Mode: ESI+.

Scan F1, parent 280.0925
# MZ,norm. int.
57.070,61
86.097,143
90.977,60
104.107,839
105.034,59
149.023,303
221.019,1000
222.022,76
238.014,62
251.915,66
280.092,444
Best structure, with high confidence: Glycero-3-phosphocholine, C[N+](C)(C)CCOP(=O)([O-])OCC(O)CO (C8H20NO6P, [M+Na]+). Confidence 0.94. Observed at 0.6 min.
Assigned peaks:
- 57.070 = C4H9+
- 86.097 = C5H12N+
- 104.107 = C5H14NO+ choline
- 105.034 = C7H5O+
- 221.019 = C5H11NaO6P+ (*CCOP(=O)([O-])OCC(O)CO)
- 280.092 = C8H20NNaO6P+ (precursor)
Candidates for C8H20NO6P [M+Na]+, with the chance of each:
- 0.94 Glycero-3-phosphocholine, C[N+](C)(C)CCOP(=O)([O-])OCC(O)CO
- 0.06 not listed

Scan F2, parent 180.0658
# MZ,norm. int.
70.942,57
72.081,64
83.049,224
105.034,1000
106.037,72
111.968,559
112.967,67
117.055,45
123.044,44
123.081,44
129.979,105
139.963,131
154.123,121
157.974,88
Ion formula C9H10NO3+; adduct and structure open. Class: Benzene and substituted derivatives. Confidence 1.00. Observed at 0.7 min.
Assigned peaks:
- 83.049 = C5H7O+ (loss of C4H3NO2)
- 105.034 = C7H5O+ (loss of C2H5NO2)
- 123.044 = C7H7O2+ (loss of C2H3NO)

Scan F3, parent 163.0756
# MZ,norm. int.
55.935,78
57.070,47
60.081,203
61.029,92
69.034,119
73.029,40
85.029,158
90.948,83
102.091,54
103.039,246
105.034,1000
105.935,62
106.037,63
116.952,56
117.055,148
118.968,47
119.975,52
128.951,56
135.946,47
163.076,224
Ion formula C10H11O2+; adduct and structure open. May be an in-source fragment. Confidence 0.98. Observed at 0.7 min.
Assigned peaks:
- 61.029 = C2H5O2+
- 69.034 = C4H5O+ (loss of C6H6O)
- 73.029 = C3H5O2+ (loss of C7H6)
- 85.029 = C4H5O2+ (loss of C6H6)
- 105.034 = C7H5O+ (loss of C3H6O)
- 163.076 = C10H11O2+ (precursor)

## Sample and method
Sample origin: Mus musculus
MS platform: Q Exactive
Preparation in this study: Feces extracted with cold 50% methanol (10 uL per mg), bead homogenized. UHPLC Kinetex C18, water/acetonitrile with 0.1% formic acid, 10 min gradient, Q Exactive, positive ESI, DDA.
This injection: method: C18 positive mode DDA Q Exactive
Project: Maternal Infant Mouse Antibiotics
